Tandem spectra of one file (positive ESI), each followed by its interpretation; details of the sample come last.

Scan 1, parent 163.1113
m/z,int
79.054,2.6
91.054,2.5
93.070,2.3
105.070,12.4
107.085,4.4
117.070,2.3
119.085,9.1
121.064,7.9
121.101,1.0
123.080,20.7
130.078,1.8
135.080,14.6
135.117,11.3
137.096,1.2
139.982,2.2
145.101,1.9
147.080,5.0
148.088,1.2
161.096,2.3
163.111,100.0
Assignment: Composition C11H15O+; not identified further. RT = 235 s.
Fragment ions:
163.111 C11H15O+ (precursor)
147.080 C10H11O+ loss of CH4
145.101 C11H13+ loss of H2O
137.096 C9H13O+ loss of C2H2
135.117 C10H15+ loss of CO
135.080 C9H11O+ loss of C2H4
123.080 C8H11O+ loss of C3H4
121.101 C9H13+ loss of C2H2O
121.064 C8H9O+ loss of C3H6
119.085 C9H11+ loss of C2H4O
117.070 C9H9+ loss of C2H6O
107.085 C8H11+ loss of C3H4O
105.070 C8H9+ loss of C3H6O
93.070 C7H9+ loss of C4H6O
91.054 C7H7+ loss of C4H8O
79.054 C6H7+ loss of C5H8O

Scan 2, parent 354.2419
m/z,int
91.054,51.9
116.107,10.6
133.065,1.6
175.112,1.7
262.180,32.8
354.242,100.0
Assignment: Composition C23H32NO2+; not identified further. RT = 244 s.
Fragment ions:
354.242 C23H32NO2+ (precursor)
262.180 C16H24NO2+ loss of C7H8
116.107 C6H14NO+
91.054 C7H7+

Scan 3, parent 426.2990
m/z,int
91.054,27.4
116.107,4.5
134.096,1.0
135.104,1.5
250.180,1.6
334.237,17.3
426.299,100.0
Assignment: C27H40NO3+; most likely C27H40NO3 as [M]+. No structure assigned. RT = 247 s.
Fragment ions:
426.299 C27H40NO3+ (precursor)
334.237 C20H32NO3+ loss of C7H8
250.180 C15H24NO2+ loss of C12H16O
116.107 C6H14NO+
91.054 C7H7+

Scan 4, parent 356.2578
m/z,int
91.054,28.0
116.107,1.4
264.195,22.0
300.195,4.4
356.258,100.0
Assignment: Best ion formula, uncertain: C23H34NO2+. RT = 248 s.
Candidates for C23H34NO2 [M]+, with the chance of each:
19% CC(C)(C)c1ccc(OCCOCC[N+](C)(C)Cc2ccccc2)cc1
81% not listed
Fragment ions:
356.258 C23H34NO2+ (precursor)
300.195 C19H26NO2+ loss of C4H8
264.195 C16H26NO2+ loss of C7H8
116.107 C6H14NO+
91.054 C7H7+

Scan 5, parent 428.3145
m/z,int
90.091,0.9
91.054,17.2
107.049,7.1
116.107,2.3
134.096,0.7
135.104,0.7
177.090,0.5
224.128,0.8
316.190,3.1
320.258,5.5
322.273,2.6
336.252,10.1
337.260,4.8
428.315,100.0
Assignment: Composition C27H42NO3+; not identified further. RT = 249 s.
Fragment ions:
428.315 C27H42NO3+ (precursor)
337.260 C20H35NO3+•
336.252 C20H34NO3+ loss of C7H8
322.273 C20H36NO2+ loss of C7H6O
320.258 C20H34NO2+ loss of C7H8O
316.190 C19H26NO3+ loss of C8H16
224.128 C12H18NO3+
134.096 C9H12N+
116.107 C6H14NO+
107.049 C7H7O+
91.054 C7H7+
90.091 C4H12NO+

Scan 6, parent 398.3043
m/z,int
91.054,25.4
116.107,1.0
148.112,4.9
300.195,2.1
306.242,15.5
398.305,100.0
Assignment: Composition C26H40NO2+; not identified further. RT = 251 s.
Fragment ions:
398.305 C26H40NO2+ (precursor)
306.242 C19H32NO2+ loss of C7H8
300.195 C19H26NO2+ loss of C7H14
148.112 C10H14N+
91.054 C7H7+

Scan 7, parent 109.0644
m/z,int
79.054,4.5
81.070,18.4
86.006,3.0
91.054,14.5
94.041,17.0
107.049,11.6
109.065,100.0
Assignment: C7H9O+; most likely C7H8O as [M+H]+. No structure assigned. Class: Phenols. RT = 257 s.
Candidates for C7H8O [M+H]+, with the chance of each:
33% O-Cresol, Cc1ccccc1O
6% p-cresol, Cc1ccc(O)cc1
4% Cc1cccc(O)c1
57% not listed
Fragment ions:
109.065 C7H9O+ (precursor)
94.041 C6H6O+•
91.054 C7H7+ loss of H2O
81.070 C6H9+ loss of CO
79.054 C6H7+ loss of CH2O

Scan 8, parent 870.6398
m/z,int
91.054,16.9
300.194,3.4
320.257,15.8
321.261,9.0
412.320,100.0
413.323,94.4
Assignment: No annotation. RT = 258 s

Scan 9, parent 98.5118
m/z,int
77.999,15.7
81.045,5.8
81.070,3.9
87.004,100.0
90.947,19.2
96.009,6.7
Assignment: No confident match or formula. RT = 279 s

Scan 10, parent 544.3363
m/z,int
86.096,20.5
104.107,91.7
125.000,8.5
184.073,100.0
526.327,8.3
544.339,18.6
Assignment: Fragments are those of a lysophosphatidylcholine. Mass fits LPC 20:4, C28H50NO7P, as [M+H]+. The chain is known only by its carbons and double bonds. RT = 293 s.
Fragment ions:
544.339 C28H51NO7P+ (precursor)
526.327 C28H49NO6P+ loss of H2O
184.073 C5H15NO4P+
125.000 C2H6O4P+
104.107 C5H14NO+
86.096 C5H12N+

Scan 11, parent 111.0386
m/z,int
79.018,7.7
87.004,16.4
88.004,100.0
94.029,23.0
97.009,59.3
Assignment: No confident match or formula. RT = 296 s

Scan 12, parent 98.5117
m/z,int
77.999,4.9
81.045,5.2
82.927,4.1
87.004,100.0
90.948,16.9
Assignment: Unknown. RT = 299 s

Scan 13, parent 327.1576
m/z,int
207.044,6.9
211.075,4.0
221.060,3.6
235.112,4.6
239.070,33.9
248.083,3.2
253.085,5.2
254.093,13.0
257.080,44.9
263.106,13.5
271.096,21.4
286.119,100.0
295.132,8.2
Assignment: Composition C20H23O4+; not identified further. RT = 300 s.
Fragment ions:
295.132 C19H19O3+ loss of CH4O
286.119 C17H18O4+•
271.096 C16H15O4+ loss of C4H8
263.106 C18H15O2+ loss of C2H8O2
257.080 C15H13O4+ loss of C5H10
254.093 C16H14O3+•
253.085 C16H13O3+ loss of C4H10O
239.070 C15H11O3+ loss of C5H12O
235.112 C17H15O+ loss of C3H8O3
211.075 C14H11O2+ loss of C6H12O2

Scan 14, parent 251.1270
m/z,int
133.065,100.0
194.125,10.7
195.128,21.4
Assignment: C14H19O4+; most likely C14H18O4 as [M+H]+. No structure assigned. Class: Benzene and substituted derivatives. RT = 309 s.
Fragment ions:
133.065 C9H9O+ loss of C5H10O3

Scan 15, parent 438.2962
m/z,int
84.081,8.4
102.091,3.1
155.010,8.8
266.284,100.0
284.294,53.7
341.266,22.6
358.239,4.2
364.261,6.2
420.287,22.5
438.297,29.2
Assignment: [M+H]+ of LPE O-16:1, C21H44NO6P; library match, given at the level the spectrum supports. Double-bond position and branching are not determined. RT = 309 s.
Fragment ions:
438.297 C21H45NO6P+ (precursor)
420.287 C21H43NO5P+ loss of H2O
364.261 C18H39NO4P+ loss of C3H6O2
284.294 C18H38NO+ loss of C3H7O5P
266.284 C18H36N+ loss of C3H9O6P
155.010 C3H8O5P+
84.081 C5H10N+

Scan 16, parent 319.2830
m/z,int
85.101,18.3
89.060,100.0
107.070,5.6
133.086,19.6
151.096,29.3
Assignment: [M+H]+ of C18H38O4. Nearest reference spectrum Triethylene Glycol Monododecyl Ether, CCCCCCCCCCCCOCCOCCOCCO; the fit is partial, so an isomer is as likely. Chain, branch and double-bond positions are not determined. RT = 311 s.
Fragment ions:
151.096 C6H15O4+ loss of C12H24
107.070 C4H11O3+
85.101 C6H13+

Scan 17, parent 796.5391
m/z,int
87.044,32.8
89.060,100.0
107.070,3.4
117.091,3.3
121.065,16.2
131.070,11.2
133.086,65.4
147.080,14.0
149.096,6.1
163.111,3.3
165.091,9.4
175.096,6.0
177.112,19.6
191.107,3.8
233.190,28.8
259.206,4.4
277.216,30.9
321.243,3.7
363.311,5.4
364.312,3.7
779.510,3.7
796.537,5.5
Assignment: C40H78NO14+; most likely C40H74O14 as [M+NH4]+. No structure assigned. Class: Benzene and substituted derivatives. RT = 312 s.
Candidates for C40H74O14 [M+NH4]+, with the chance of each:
48% Triton X-100.13, CC(C)(C)CC(C)(C)c1ccc(OCCOCCOCCOCCOCCOCCOCCOCCOCCOCCOCCOCCOCCO)cc1
15% CCCCCCCCc1ccc(OCCOCCOCCOCCOCCOCCOCCOCCOCCOCCOCCOCCOCCO)cc1
37% not listed
Fragment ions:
796.537 C40H78NO14+ (precursor)
363.311 C20H43O5+
277.216 C18H29O2+
259.206 C18H27O+
233.190 C16H25O+
177.112 C8H17O4+
175.096 C8H15O4+
165.091 C10H13O2+
149.096 C10H13O+
147.080 C10H11O+
133.086 C6H13O3+
131.070 C6H11O3+
121.065 C8H9O+
89.060 C4H9O2+
87.044 C4H7O2+

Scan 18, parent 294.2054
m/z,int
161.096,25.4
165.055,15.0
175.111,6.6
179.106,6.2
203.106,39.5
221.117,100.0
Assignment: Composition C17H28NO3+; not identified further. RT = 313 s.
Fragment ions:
221.117 C13H17O3+ loss of C4H11N
179.106 C11H15O2+ loss of C6H13NO
175.111 C12H15O+ loss of C5H13NO2
165.055 C9H9O3+ loss of C8H19N
161.096 C11H13O+ loss of C6H15NO2

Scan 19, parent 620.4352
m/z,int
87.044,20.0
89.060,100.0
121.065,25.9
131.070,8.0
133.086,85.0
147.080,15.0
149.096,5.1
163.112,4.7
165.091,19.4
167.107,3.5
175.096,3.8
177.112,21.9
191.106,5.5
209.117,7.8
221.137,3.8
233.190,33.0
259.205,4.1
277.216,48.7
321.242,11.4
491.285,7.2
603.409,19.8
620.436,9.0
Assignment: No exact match. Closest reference: Nonoxynol-9, CCCCCCCCCc1ccc(OCCOCCOCCOCCOCCOCCOCCOCCOCCO)cc1 ([M+NH4]+ 634.4525), shifted by -14.0157 (-CH2). Formula C32H58O10, [M+NH4]+. Reads as one CH2 fewer (demethylated form or lower homolog). The link is tentative. RT = 315 s.
Fragment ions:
620.436 C32H62NO10+ (precursor)
603.409 C32H59O10+ loss of NH3
491.285 C24H43O10+ loss of C8H19N
321.242 C20H33O3+
277.216 C18H29O2+
259.205 C18H27O+
233.190 C16H25O+
221.137 C10H21O5+
209.117 C12H17O3+
191.106 C12H15O2+
177.112 C8H17O4+
175.096 C8H15O4+
165.091 C10H13O2+
163.112 C11H15O+
149.096 C10H13O+
147.080 C10H11O+
133.086 C6H13O3+
131.070 C6H11O3+
121.065 C8H9O+
89.060 C4H9O2+
87.044 C4H7O2+

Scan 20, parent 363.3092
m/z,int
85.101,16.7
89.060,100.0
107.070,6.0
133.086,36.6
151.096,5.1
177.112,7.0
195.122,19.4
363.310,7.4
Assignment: Composition C20H43O5+; not identified further. RT = 315 s.
Fragment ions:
363.310 C20H43O5+ (precursor)
195.122 C8H19O5+ loss of C12H24
151.096 C6H15O4+
107.070 C4H11O3+
85.101 C6H13+

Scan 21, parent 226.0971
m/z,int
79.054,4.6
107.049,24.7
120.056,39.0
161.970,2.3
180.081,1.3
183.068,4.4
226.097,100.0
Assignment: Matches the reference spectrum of Drometrizole. Formula C13H11N3O, ion [M+H]+, structure Cc1ccc(O)c(-n2nc3ccccc3n2)c1. RT = 319 s.
Fragment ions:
226.097 C13H12N3O+ (precursor)
183.068 C12H9NO+•
120.056 C6H6N3+ (piece *n1nc2ccccc2n1)
107.049 C7H7O+ (piece *c1cc(C)ccc1O)
79.054 C6H7+ loss of C7H5N3O

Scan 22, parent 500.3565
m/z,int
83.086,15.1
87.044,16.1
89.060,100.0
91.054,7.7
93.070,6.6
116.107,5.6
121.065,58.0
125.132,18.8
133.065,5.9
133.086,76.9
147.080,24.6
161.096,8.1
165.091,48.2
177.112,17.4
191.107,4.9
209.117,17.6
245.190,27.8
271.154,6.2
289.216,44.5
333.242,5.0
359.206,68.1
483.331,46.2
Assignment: Composition C27H50NO7+; not identified further. RT = 320 s.
Fragment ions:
483.331 C27H47O7+ loss of NH3
359.206 C18H31O7+ loss of C9H19N
271.154 C14H23O5+
245.190 C17H25O+
209.117 C12H17O3+
191.107 C12H15O2+
165.091 C10H13O2+
161.096 C11H13O+
147.080 C10H11O+
133.065 C9H9O+
125.132 C9H17+
121.065 C8H9O+
93.070 C7H9+
91.054 C7H7+
87.044 C4H7O2+
83.086 C6H11+

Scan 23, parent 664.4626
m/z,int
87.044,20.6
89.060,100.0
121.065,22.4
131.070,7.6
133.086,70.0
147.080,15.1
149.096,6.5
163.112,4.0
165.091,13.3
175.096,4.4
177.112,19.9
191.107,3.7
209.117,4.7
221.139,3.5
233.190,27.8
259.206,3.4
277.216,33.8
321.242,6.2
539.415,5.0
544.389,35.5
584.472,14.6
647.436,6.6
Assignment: C34H66NO11+; most likely C34H62O11 as [M+NH4]+. No structure assigned. RT = 322 s.
Candidates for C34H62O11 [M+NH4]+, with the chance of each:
48% Oxtoxynol-10, CC(C)(C)CC(C)(C)c1ccc(OCCOCCOCCOCCOCCOCCOCCOCCOCCOCCO)cc1
10% CCCCCCCCc1ccc(OCCOCCOCCOCCOCCOCCOCCOCCOCCOCCO)cc1
42% not listed
Fragment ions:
647.436 C34H63O11+ loss of NH3
539.415 C28H59O9+ loss of C6H7NO2
321.242 C20H33O3+
277.216 C18H29O2+
233.190 C16H25O+
209.117 C12H17O3+
177.112 C8H17O4+
175.096 C8H15O4+
165.091 C10H13O2+
163.112 C11H15O+
149.096 C10H13O+
147.080 C10H11O+
133.086 C6H13O3+
131.070 C6H11O3+
121.065 C8H9O+
89.060 C4H9O2+
87.044 C4H7O2+

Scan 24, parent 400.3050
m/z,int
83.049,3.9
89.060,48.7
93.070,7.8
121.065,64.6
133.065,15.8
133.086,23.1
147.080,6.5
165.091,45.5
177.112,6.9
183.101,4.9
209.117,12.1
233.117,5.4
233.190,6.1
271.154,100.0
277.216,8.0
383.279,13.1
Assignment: Composition C22H42NO5+; not identified further. RT = 322 s.
Fragment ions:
383.279 C22H39O5+ loss of NH3
271.154 C14H23O5+ loss of C8H19N
209.117 C12H17O3+ loss of C10H25NO2
183.101 C10H15O3+
165.091 C10H13O2+
147.080 C10H11O+
133.065 C9H9O+
121.065 C8H9O+
93.070 C7H9+

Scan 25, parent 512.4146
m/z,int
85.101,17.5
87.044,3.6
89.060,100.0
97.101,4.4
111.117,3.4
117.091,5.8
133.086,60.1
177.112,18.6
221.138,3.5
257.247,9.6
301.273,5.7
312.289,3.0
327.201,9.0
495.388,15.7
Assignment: Composition C26H58NO8+; not identified further. RT = 323 s.
Fragment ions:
495.388 C26H55O8+ loss of NH3
327.201 C14H31O8+ loss of C12H27N
257.247 C16H33O2+
177.112 C8H17O4+
133.086 C6H13O3+
117.091 C6H13O2+
97.101 C7H13+
89.060 C4H9O2+
85.101 C6H13+

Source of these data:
Organism: Homo sapiens
MS platform: Q Exactive
Preparation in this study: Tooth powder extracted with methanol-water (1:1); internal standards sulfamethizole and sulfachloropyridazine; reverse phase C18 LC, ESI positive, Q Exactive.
Material: tooth powder
Extract: methanol-water (1:1)
Clinical group: no disease reported
Method: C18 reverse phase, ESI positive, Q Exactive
Data set: phase2 1000 teeth
Keywords: Teeth, Stains
